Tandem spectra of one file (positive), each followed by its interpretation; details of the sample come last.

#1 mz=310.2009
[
#1 mz 81.0706 height 6 id C6H9+
#2 mz 93.0703 height 6 id C7H9+
#3 mz 107.0859 height 6 id C8H11+
#4 mz 109.1016 height 6 id C8H13+
#5 mz 121.1014 height 7 id C9H13+
#6 mz 122.1045 height 5
#7 mz 149.1323 height 5 id C11H17+
#8 mz 173.0959 height 7
#9 mz 191.1066 height 7 id C12H15O2+
#10 mz 201.1275 height 9 id C14H17O+
#11 mz 219.1376 height 37 id C14H19O2+ (loss of C3H9NO2)
#12 mz 237.1126 height 10 id C13H17O4+ (loss of C4H11N)
#13 mz 250.2151 height 17
#14 mz 293.1746 height 100 id C17H25O4+ (loss of NH3)
]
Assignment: C17H28NO4+; most likely C17H24O4 as [M+NH4]+. No structure assigned. RT 627 s.

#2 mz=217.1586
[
#1 mz 80.9485 height 13
#2 mz 90.9773 height 4
#3 mz 91.9506 height 3
#4 mz 119.0857 height 5 id C9H11+ (loss of C6H10O)
#5 mz 133.1015 height 6 id C10H13+ (loss of C5H8O)
#6 mz 143.0858 height 4 id C11H11+ (loss of C4H10O)
#7 mz 157.1015 height 12 id C12H13+ (loss of C3H8O)
#8 mz 159.1169 height 6 id C12H15+ (loss of C3H6O)
#9 mz 161.0963 height 7 id C11H13O+ (loss of C4H8)
#10 mz 170.1094 height 3 id C13H14+•
#11 mz 171.1168 height 14 id C13H15+ (loss of C2H6O)
#12 mz 175.1120 height 5 id C12H15O+ (loss of C3H6)
#13 mz 199.1480 height 12 id C15H19+ (loss of H2O)
#14 mz 217.1589 height 100 id precursor
]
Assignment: Composition C15H21O+; not identified further. RT 638 s.

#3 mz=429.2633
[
#1 mz 81.0706 height 74 id C6H9+
#2 mz 93.0703 height 54 id C7H9+
#3 mz 95.0858 height 75 id C7H11+
#4 mz 105.0701 height 70 id C8H9+
#5 mz 107.0861 height 80 id C8H11+
#6 mz 109.1016 height 62 id C8H13+
#7 mz 119.0856 height 66 id C9H11+
#8 mz 121.1013 height 57 id C9H13+
#9 mz 133.1010 height 57 id C10H13+
#10 mz 145.1011 height 63 id C11H13+
#11 mz 157.1010 height 62 id C12H13+
#12 mz 213.1639 height 100 id C16H21+
#13 mz 299.1993 height 85
#14 mz 397.2012 height 100
]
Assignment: Composition C26H37O5+; not identified further. RT 602 s.

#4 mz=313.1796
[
#1 mz 91.0546 height 19 id C7H7+
#2 mz 95.0862 height 13 id C7H11+
#3 mz 119.0858 height 14 id C9H11+
#4 mz 157.1012 height 15 id C12H13+
#5 mz 211.1121 height 19 id C15H15O+
#6 mz 225.1272 height 13 id C16H17O+ (loss of C4H8O2)
#7 mz 239.1078 height 17 id C16H15O2+ (loss of C4H10O)
#8 mz 239.1435 height 20 id C17H19O+ (loss of C3H6O2)
#9 mz 253.1222 height 22 id C17H17O2+ (loss of C3H8O)
#10 mz 253.1585 height 27 id C18H21O+ (loss of C2H4O2)
#11 mz 267.1746 height 19 id C19H23O+ (loss of CH2O2)
#12 mz 281.1534 height 13 id C19H21O2+ (loss of CH4O)
#13 mz 295.1697 height 22 id C20H23O2+ (loss of H2O)
#14 mz 313.1798 height 100 id precursor
]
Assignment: Composition C20H25O3+; not identified further. RT 592 s.

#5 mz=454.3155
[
#1 mz 81.0704 height 36 id C6H9+
#2 mz 95.0861 height 62 id C7H11+
#3 mz 121.0652 height 16 id C8H9O+
#4 mz 137.1326 height 66 id C10H17+
#5 mz 159.0806 height 27 id C11H11O+
#6 mz 173.0967 height 15
#7 mz 219.1016 height 100 id C13H15O3+
#8 mz 233.1175 height 16 id C14H17O3+
#9 mz 245.1903 height 17 id C17H25O+
#10 mz 267.1230 height 15 id C14H19O5+
#11 mz 311.2001 height 18
#12 mz 343.2271 height 20 id C22H31O3+
#13 mz 387.2521 height 18
#14 mz 405.2632 height 16 id C24H37O5+ (loss of CH7NO)
]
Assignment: C25H44NO6+; most likely C25H40O6 as [M+NH4]+. No structure assigned. RT 672 s.

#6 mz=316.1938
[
#1 mz 88.0762 height 17 id C4H10NO+
#2 mz 105.0339 height 9 id C7H5O+
#3 mz 106.0866 height 32 id C4H12NO2+
#4 mz 127.0578 height 11 id C7H11S+
#5 mz 135.1169 height 12 id C10H15+
#6 mz 149.0598 height 33 id C9H9O2+
#7 mz 150.0631 height 30
#8 mz 169.1046 height 100 id C10H17S+
#9 mz 186.1311 height 26 id C10H20NS+
#10 mz 215.1101 height 96 id C11H19O2S+
#11 mz 232.1365 height 51 id C11H22NO2S+ (loss of C5H8O)
#12 mz 253.1432 height 23
#13 mz 270.1888 height 12 id C15H28NOS+ (loss of CH2O2)
#14 mz 316.1959 height 9 id precursor
]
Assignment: C16H30NO3S+; most likely C16H29NO3S as [M+H]+. No structure assigned. RT 594 s.

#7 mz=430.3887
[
#1 mz 169.1222 height 4 id C10H17O2+
#2 mz 311.2943 height 100 id C20H39O2+
#3 mz 430.3890 height 23 id precursor
]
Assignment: Composition C25H52NO4+; not identified further. RT 652 s.

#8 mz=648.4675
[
#1 mz 85.1019 height 27 id C6H13+
#2 mz 87.0447 height 24 id C4H7O2+
#3 mz 89.0602 height 100
#4 mz 121.0651 height 20 id C8H9O+
#5 mz 121.1014 height 14 id C9H13+
#6 mz 133.0860 height 73
#7 mz 133.1014 height 11 id C10H13+
#8 mz 135.1169 height 12 id C10H15+
#9 mz 149.0963 height 12 id C10H13O+
#10 mz 165.0914 height 21 id C10H13O2+
#11 mz 177.1123 height 14
#12 mz 184.0735 height 14 id C9H12O4+•
#13 mz 261.2219 height 22 id C18H29O+
#14 mz 305.2473 height 39 id C20H33O2+
]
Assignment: C34H66NO10+; most likely C34H62O10 as [M+NH4]+. No structure assigned. RT 647 s.

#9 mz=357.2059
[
#1 mz 81.0705 height 30 id C6H9+
#2 mz 91.0547 height 66 id C7H7+
#3 mz 93.0703 height 36 id C7H9+
#4 mz 95.0860 height 32 id C7H11+
#5 mz 107.0859 height 35 id C8H11+
#6 mz 119.0857 height 38 id C9H11+
#7 mz 121.0648 height 30 id C8H9O+
#8 mz 133.1015 height 27 id C10H13+
#9 mz 135.0805 height 36 id C9H11O+
#10 mz 297.1490 height 33 id C19H21O3+ (loss of C3H8O)
#11 mz 297.1850 height 35 id C20H25O2+ (loss of C2H4O2)
#12 mz 325.1434 height 32
#13 mz 325.1802 height 28 id C21H25O3+ (loss of CH4O)
#14 mz 357.2058 height 100 id precursor
]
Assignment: Composition C22H29O4+; not identified further. RT 624 s.

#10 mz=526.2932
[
#1 mz 79.0549 height 28 id C6H7+
#2 mz 91.0548 height 37 id C7H7+
#3 mz 93.0705 height 33 id C7H9+
#4 mz 95.0858 height 36 id C7H11+
#5 mz 102.0554 height 75 id C4H8NO2+
#6 mz 107.0859 height 33 id C8H11+
#7 mz 109.1017 height 24 id C8H13+
#8 mz 119.0859 height 33 id C9H11+
#9 mz 121.1014 height 23 id C9H13+
#10 mz 131.0853 height 23 id C10H11+
#11 mz 133.1012 height 27 id C10H13+
#12 mz 145.1013 height 27 id C11H13+
#13 mz 184.0734 height 23 id C5H15NO4P+
#14 mz 385.2741 height 100 id C25H37O3+
]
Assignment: Composition C27H45NO7P+; not identified further. Class: Glycerophospholipids. RT 596 s.

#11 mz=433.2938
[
#1 mz 81.0704 height 16 id C6H9+
#2 mz 83.0499 height 22 id C5H7O+
#3 mz 93.0705 height 14 id C7H9+
#4 mz 95.0861 height 21 id C7H11+
#5 mz 105.0702 height 17 id C8H9+
#6 mz 107.0860 height 19 id C8H11+
#7 mz 119.0856 height 21 id C9H11+
#8 mz 121.1014 height 16 id C9H13+
#9 mz 125.0600 height 19 id C7H9O2+
#10 mz 133.1014 height 15 id C10H13+
#11 mz 143.0704 height 100 id C7H11O3+
#12 mz 145.1015 height 14 id C11H13+
#13 mz 159.1168 height 17 id C12H15+
#14 mz 312.2978 height 20
]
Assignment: Composition C26H41O5+; not identified further. RT 646 s.

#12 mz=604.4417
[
#1 mz 85.1020 height 23 id C6H13+
#2 mz 87.0446 height 10 id C4H7O2+
#3 mz 89.0603 height 100
#4 mz 95.0861 height 10 id C7H11+
#5 mz 107.0860 height 10 id C8H11+
#6 mz 121.0650 height 27 id C8H9O+
#7 mz 133.0861 height 53
#8 mz 147.0808 height 13 id C10H11O+
#9 mz 165.0912 height 16 id C10H13O2+
#10 mz 177.1120 height 10
#11 mz 209.1168 height 9 id C12H17O3+
#12 mz 261.2216 height 25 id C18H29O+
#13 mz 305.2469 height 31
#14 mz 587.4153 height 14 id C32H59O9+ (loss of NH3)
]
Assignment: C32H62NO9+; most likely C32H58O9 as [M+NH4]+. No structure assigned. Class: Phenol ethers. RT 648 s.
Structure candidates for C32H58O9 [M+NH4]+, most likely first: CCCCCCCCCCc1ccc(OCCOCCOCCOCCOCCOCCOCCOCCO)cc1 (in silico) 0.14 | none of these 0.86

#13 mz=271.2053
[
#1 mz 95.0861 height 3 id C7H11+
#2 mz 109.1013 height 5 id C8H13+
#3 mz 149.0962 height 4 id C10H13O+
#4 mz 159.0807 height 3 id C11H11O+
#5 mz 161.0957 height 3 id C11H13O+
#6 mz 175.1117 height 13 id C12H15O+ (loss of C7H12)
#7 mz 187.1118 height 4 id C13H15O+ (loss of C6H12)
#8 mz 189.1272 height 7 id C13H17O+ (loss of C6H10)
#9 mz 201.0912 height 3
#10 mz 201.1275 height 5 id C14H17O+ (loss of C5H10)
#11 mz 215.1429 height 5 id C15H19O+ (loss of C4H8)
#12 mz 229.1592 height 4 id C16H21O+ (loss of C3H6)
#13 mz 253.1949 height 4 id C19H25+ (loss of H2O)
#14 mz 271.2057 height 100 id precursor
]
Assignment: Composition C19H27O+; not identified further. RT 658 s.

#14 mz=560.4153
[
#1 mz 85.1019 height 26 id C6H13+
#2 mz 87.0446 height 9 id C4H7O2+
#3 mz 89.0603 height 100
#4 mz 121.0652 height 42 id C8H9O+
#5 mz 133.0863 height 61
#6 mz 147.1170 height 9 id C11H15+
#7 mz 165.0915 height 23 id C10H13O2+
#8 mz 177.1124 height 15
#9 mz 184.0731 height 9
#10 mz 209.1170 height 9 id C12H17O3+
#11 mz 261.2212 height 23 id C18H29O+
#12 mz 305.2476 height 26 id C20H33O2+
#13 mz 403.2328 height 14 id C20H35O8+
#14 mz 543.3878 height 17
]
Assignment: C30H58NO8+; most likely C30H54O8 as [M+NH4]+. No structure assigned. RT 650 s.

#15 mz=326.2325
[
#1 mz 85.0289 height 26 id C4H5O2+
#2 mz 115.0393 height 81 id C5H7O3+
#3 mz 133.1016 height 12 id C10H13+
#4 mz 175.1118 height 24 id C12H15O+
#5 mz 193.1226 height 15 id C12H17O2+
#6 mz 197.0804 height 14 id C10H13O4+
#7 mz 203.1065 height 11
#8 mz 210.1198 height 12
#9 mz 218.1547 height 12
#10 mz 221.1171 height 72
#11 mz 253.1434 height 100 id C14H21O4+ (loss of C4H11N)
#12 mz 259.1704 height 13 id C17H23O2+ (loss of CH9NO2)
#13 mz 277.1794 height 11 id C17H25O3+ (loss of CH7NO)
#14 mz 309.2057 height 77 id C18H29O4+ (loss of NH3)
]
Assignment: Ion formula probably C18H32NO4+. RT 617 s.

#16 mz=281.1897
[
#1 mz 81.0705 height 14 id C6H9+
#2 mz 95.0859 height 20 id C7H11+
#3 mz 105.0703 height 9 id C8H9+
#4 mz 109.1015 height 13 id C8H13+
#5 mz 119.0857 height 14 id C9H11+
#6 mz 121.1016 height 8 id C9H13+
#7 mz 133.1011 height 15 id C10H13+
#8 mz 159.0803 height 10 id C11H11O+
#9 mz 161.0959 height 18 id C11H13O+
#10 mz 197.1324 height 9 id C15H17+ (loss of C5H8O)
#11 mz 221.1329 height 10 id C17H17+ (loss of C3H8O)
#12 mz 225.1273 height 11 id C16H17O+ (loss of C4H8)
#13 mz 263.1793 height 12 id C20H23+ (loss of H2O)
#14 mz 281.1900 height 100 id precursor
]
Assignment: Composition C20H25O+; not identified further. RT 648 s.

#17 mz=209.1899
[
#1 mz 93.0703 height 9 id C7H9+
#2 mz 95.0859 height 9 id C7H11+
#3 mz 97.0655 height 13 id C6H9O+
#4 mz 99.0809 height 7 id C6H11O+
#5 mz 107.0859 height 10 id C8H11+
#6 mz 109.1013 height 6 id C8H13+
#7 mz 111.0810 height 20 id C7H11O+ (loss of C7H14)
#8 mz 121.1012 height 7 id C9H13+ (loss of C5H12O)
#9 mz 125.0961 height 8 id C8H13O+ (loss of C6H12)
#10 mz 133.1010 height 7
#11 mz 135.1167 height 10 id C10H15+ (loss of C4H10O)
#12 mz 149.0967 height 6
#13 mz 153.0917 height 6
#14 mz 209.1902 height 100 id precursor
]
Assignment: Composition C14H25O+; not identified further. RT 644 s.

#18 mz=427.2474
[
#1 mz 81.0705 height 45 id C6H9+
#2 mz 95.0858 height 42 id C7H11+
#3 mz 105.0701 height 48 id C8H9+
#4 mz 107.0859 height 60 id C8H11+
#5 mz 109.1015 height 51 id C8H13+
#6 mz 119.0858 height 57 id C9H11+
#7 mz 121.1016 height 42 id C9H13+
#8 mz 133.1016 height 52 id C10H13+
#9 mz 145.1013 height 55 id C11H13+
#10 mz 157.1016 height 50 id C12H13+
#11 mz 171.1166 height 43 id C13H15+
#12 mz 173.0961 height 42
#13 mz 409.2372 height 61 id C26H33O4+ (loss of H2O)
#14 mz 427.2499 height 100 id precursor
]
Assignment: Composition C26H35O5+; not identified further. RT 608 s.

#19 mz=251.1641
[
#1 mz 95.0858 height 27 id C7H11+
#2 mz 105.0703 height 24 id C8H9+
#3 mz 107.0860 height 29 id C8H11+
#4 mz 121.1013 height 46 id C9H13+
#5 mz 135.0801 height 29 id C9H11O+
#6 mz 145.1012 height 26 id C11H13+
#7 mz 149.0962 height 25 id C10H13O+
#8 mz 173.1324 height 30 id C13H17+ (loss of C2H6O3)
#9 mz 177.1280 height 22 id C12H17O+ (loss of C3H6O2)
#10 mz 191.1072 height 22 id C12H15O2+ (loss of C3H8O)
#11 mz 191.1431 height 59 id C13H19O+ (loss of C2H4O2)
#12 mz 219.1379 height 100 id C14H19O2+ (loss of CH4O)
#13 mz 233.1536 height 26 id C15H21O2+ (loss of H2O)
#14 mz 251.1646 height 49 id precursor
]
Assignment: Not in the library, but it fragments like Methyl jasmonate (CCC=CCC1C(=O)CCC1CC(=O)OC) offset by +26.0157 = +C2H2. That gives C15H22O3 ([M+H]+). The scaffold is a hypothesis. RT 598 s.

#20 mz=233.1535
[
#1 mz 109.0288 height 100 id C6H5O2+
#2 mz 123.1170 height 5 id C9H15+
#3 mz 151.1115 height 4 id C10H15O+ (loss of C5H6O)
#4 mz 233.1537 height 90 id precursor
]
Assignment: Composition C15H21O2+; not identified further. RT 628 s.

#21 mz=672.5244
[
#1 mz 83.0862 height 5 id C6H11+
#2 mz 85.1016 height 17 id C6H13+
#3 mz 87.0445 height 8 id C4H7O2+
#4 mz 89.0602 height 100 id C4H9O2+
#5 mz 97.1018 height 8 id C7H13+
#6 mz 104.1071 height 7
#7 mz 117.0911 height 8 id C6H13O2+
#8 mz 133.0860 height 53 id C6H13O3+
#9 mz 177.1122 height 14 id C8H17O4+
]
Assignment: C34H74NO11+; most likely C34H70O11 as [M+NH4]+. No structure assigned. Class: Organooxygen compounds. RT 675 s.
Structure candidates for C34H70O11 [M+NH4]+, most likely first: CCCCCCCCCCCCCCOCCOCCOCCOCCOCCOCCOCCOCCOCCOCCO 0.50 | none of these 0.50

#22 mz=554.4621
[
#1 mz 83.0861 height 5 id C6H11+
#2 mz 85.1017 height 17 id C6H13+
#3 mz 89.0602 height 100
#4 mz 97.1017 height 7 id C7H13+
#5 mz 117.0913 height 5 id C6H13O2+
#6 mz 133.0860 height 58
#7 mz 177.1123 height 14
#8 mz 327.2011 height 8 id C14H31O8+
#9 mz 537.4359 height 8 id C29H61O8+ (loss of NH3)
]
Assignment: C29H64NO8+; most likely C29H60O8 as [M+NH4]+. No structure assigned. Class: Organooxygen compounds. RT 691 s.
Structure candidates for C29H60O8 [M+NH4]+, most likely first: CCCCCCCCCCCCCCCOCCOCCOCCOCCOCCOCCOCCO 0.48 | none of these 0.52

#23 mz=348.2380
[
#1 mz 83.0497 height 22 id C5H7O+
#2 mz 95.0860 height 20 id C7H11+
#3 mz 101.0601 height 21 id C5H9O2+
#4 mz 111.0444 height 100 id C6H7O2+
#5 mz 115.0757 height 52 id C6H11O2+
#6 mz 129.0548 height 55 id C6H9O3+
#7 mz 139.1117 height 66 id C9H15O+
#8 mz 143.0704 height 59 id C7H11O3+
#9 mz 147.0655 height 19 id C6H11O4+
#10 mz 161.0809 height 74 id C7H13O4+
#11 mz 171.1380 height 41 id C10H19O2+
#12 mz 267.1586 height 17
#13 mz 271.1672 height 19
#14 mz 317.1958 height 27 id C16H29O6+ (loss of CH5N)
]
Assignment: C17H34NO6+; most likely C17H30O6 as [M+NH4]+. No structure assigned. Class: Fatty Acyls. RT 611 s.

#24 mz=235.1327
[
#1 mz 95.0859 height 10 id C7H11+
#2 mz 105.0698 height 8 id C8H9+
#3 mz 119.0858 height 11 id C9H11+
#4 mz 133.1011 height 13 id C10H13+
#5 mz 147.1169 height 12 id C11H15+ (loss of C3H4O3)
#6 mz 161.0963 height 8 id C11H13O+ (loss of C3H6O2)
#7 mz 175.0752 height 8 id C11H11O2+ (loss of C3H8O)
#8 mz 175.1117 height 14 id C12H15O+ (loss of C2H4O2)
#9 mz 175.1483 height 12
#10 mz 179.0703 height 22 id C10H11O3+ (loss of C4H8)
#11 mz 189.1638 height 10
#12 mz 217.1224 height 50 id C14H17O2+ (loss of H2O)
#13 mz 217.1572 height 10
#14 mz 235.1331 height 100 id precursor
]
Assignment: C14H19O3+; most likely C14H18O3 as [M+H]+. No structure assigned. RT 608 s.

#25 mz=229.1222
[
#1 mz 105.0703 height 30 id C8H9+
#2 mz 107.0858 height 22 id C8H11+
#3 mz 143.0852 height 13 id C11H11+ (loss of C4H6O2)
#4 mz 145.1013 height 20 id C11H13+ (loss of C4H4O2)
#5 mz 155.0853 height 12 id C12H11+ (loss of C3H6O2)
#6 mz 161.0958 height 19 id C11H13O+ (loss of C4H4O)
#7 mz 169.1007 height 12 id C13H13+ (loss of C2H4O2)
#8 mz 171.1165 height 17 id C13H15+ (loss of C2H2O2)
#9 mz 173.0963 height 19
#10 mz 183.1165 height 16 id C14H15+ (loss of CH2O2)
#11 mz 187.1119 height 30 id C13H15O+ (loss of C2H2O)
#12 mz 201.1278 height 12 id C14H17O+ (loss of CO)
#13 mz 211.1477 height 16
#14 mz 229.1230 height 100 id precursor
]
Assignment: Composition C15H17O2+; not identified further. RT 613 s.

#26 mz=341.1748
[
#1 mz 207.1010 height 63
#2 mz 223.1118 height 18 id C16H15O+
#3 mz 235.0951 height 28
#4 mz 239.1067 height 11 id C16H15O2+
#5 mz 249.1281 height 13 id C18H17O+ (loss of C3H8O3)
#6 mz 252.1142 height 30 id C17H16O2+•
#7 mz 253.1258 height 11
#8 mz 254.1299 height 29 id C17H18O2+•
#9 mz 267.1394 height 100 id C18H19O2+ (loss of C3H6O2)
#10 mz 281.1534 height 10 id C19H21O2+ (loss of C2H4O2)
#11 mz 309.1473 height 33
#12 mz 310.1562 height 9
#13 mz 326.1515 height 34 id C20H22O4+•
#14 mz 341.1746 height 87 id precursor
]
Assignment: Composition C21H25O4+; not identified further. RT 595 s.

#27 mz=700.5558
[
#1 mz 83.0862 height 4 id C6H11+
#2 mz 85.1016 height 13 id C6H13+
#3 mz 87.0447 height 9 id C4H7O2+
#4 mz 89.0602 height 100 id C4H9O2+
#5 mz 97.1017 height 7 id C7H13+
#6 mz 111.1174 height 6 id C8H15+
#7 mz 117.0913 height 10 id C6H13O2+
#8 mz 133.0860 height 50 id C6H13O3+
#9 mz 177.1122 height 15 id C8H17O4+
#10 mz 700.5613 height 5 id precursor
]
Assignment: C36H78NO11+; most likely C36H74O11 as [M+NH4]+. No structure assigned. Class: Organooxygen compounds. RT 704 s.
Structure candidates for C36H74O11 [M+NH4]+, most likely first: CCCCCCCCCCCCCCCCOCCOCCOCCOCCOCCOCCOCCOCCOCCOCCO 0.50 | none of these 0.50

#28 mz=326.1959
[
#1 mz 81.0705 height 52 id C6H9+
#2 mz 115.0393 height 100 id C5H7O3+
#3 mz 115.0757 height 19 id C6H11O2+
#4 mz 175.1118 height 21 id C12H15O+
#5 mz 195.1016 height 19 id C11H15O3+
#6 mz 209.1535 height 38 id C13H21O2+
#7 mz 218.1537 height 67 id C14H20NO+
#8 mz 221.1169 height 39 id C13H17O3+
#9 mz 241.1584 height 19
#10 mz 253.1070 height 19 id C13H17O5+ (loss of C4H11N)
#11 mz 253.1422 height 23
#12 mz 259.1693 height 40
#13 mz 278.1750 height 48 id C16H24NO3+ (loss of CH4O2)
#14 mz 309.2066 height 41
]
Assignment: Composition C17H28NO5+; not identified further. RT 615 s.

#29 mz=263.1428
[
#1 mz 81.0703 height 22 id C6H9+
#2 mz 95.0861 height 20 id C7H11+
#3 mz 105.0702 height 19 id C8H9+
#4 mz 109.1015 height 18 id C8H13+
#5 mz 121.1014 height 19 id C9H13+
#6 mz 123.1169 height 19
#7 mz 147.1163 height 18 id C11H15+
#8 mz 171.0804 height 31 id C12H11O+ (loss of C7H8)
#9 mz 203.1427 height 22
#10 mz 230.1090 height 20 id C18H14+•
#11 mz 231.1386 height 18
#12 mz 245.1330 height 40 id C19H17+ (loss of H2O)
#13 mz 248.1200 height 22 id C18H16O+•
#14 mz 263.1431 height 100 id precursor
]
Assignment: Composition C19H19O+; not identified further. RT 629 s.

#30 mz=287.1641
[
#1 mz 157.1012 height 27 id C12H13+
#2 mz 171.0803 height 27 id C12H11O+
#3 mz 171.1170 height 32 id C13H15+
#4 mz 185.0962 height 20 id C13H13O+
#5 mz 185.1324 height 33 id C14H17+
#6 mz 199.1119 height 22 id C14H15O+ (loss of C4H8O2)
#7 mz 213.1275 height 27 id C15H17O+ (loss of C3H6O2)
#8 mz 227.1074 height 27 id C15H15O2+ (loss of C3H8O)
#9 mz 227.1430 height 60 id C16H19O+ (loss of C2H4O2)
#10 mz 231.1016 height 32 id C14H15O3+ (loss of C4H8)
#11 mz 241.1584 height 23 id C17H21O+ (loss of CH2O2)
#12 mz 255.1386 height 33 id C17H19O2+ (loss of CH4O)
#13 mz 269.1540 height 34 id C18H21O2+ (loss of H2O)
#14 mz 287.1644 height 100 id precursor
]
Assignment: Composition C18H23O3+; not identified further. RT 594 s.

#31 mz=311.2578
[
#1 mz 81.0705 height 53 id C6H9+
#2 mz 93.0703 height 31 id C7H9+
#3 mz 95.0860 height 59 id C7H11+
#4 mz 107.0859 height 41 id C8H11+
#5 mz 109.1016 height 49 id C8H13+
#6 mz 119.0856 height 37 id C9H11+
#7 mz 121.1019 height 44 id C9H13+
#8 mz 133.1013 height 35 id C10H13+
#9 mz 145.1014 height 31 id C11H13+
#10 mz 209.1173 height 36
#11 mz 251.1432 height 41
#12 mz 251.1787 height 29
#13 mz 293.2470 height 100 id C19H33O2+ (loss of H2O)
#14 mz 311.2551 height 81 id precursor
]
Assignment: Composition C19H35O3+; not identified further. RT 644 s.

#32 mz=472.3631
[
#1 mz 85.1018 height 28 id C6H13+
#2 mz 89.0603 height 76
#3 mz 93.0703 height 18 id C7H9+
#4 mz 119.0857 height 14 id C9H11+
#5 mz 121.0650 height 86 id C8H9O+
#6 mz 133.0861 height 59
#7 mz 133.1015 height 13 id C10H13+
#8 mz 147.0803 height 13 id C10H11O+
#9 mz 165.0910 height 57 id C10H13O2+
#10 mz 209.1154 height 21
#11 mz 261.2221 height 18
#12 mz 305.2492 height 19
#13 mz 315.1804 height 100 id C16H27O6+
#14 mz 455.3367 height 28 id C26H47O6+ (loss of NH3)
]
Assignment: Composition C26H50NO6+; not identified further. Class: Benzene and substituted derivatives. RT 650 s.

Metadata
Source given for the study: environmental samples
Mass spectrometer: Q Exactive
Preparation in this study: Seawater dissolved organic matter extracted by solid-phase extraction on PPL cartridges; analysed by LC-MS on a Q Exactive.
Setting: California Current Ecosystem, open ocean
Material: seawater dissolved organic matter
Extract: solid-phase extraction, PPL cartridge
Data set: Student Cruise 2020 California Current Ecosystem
Tags: DOM, Ocean, CCE
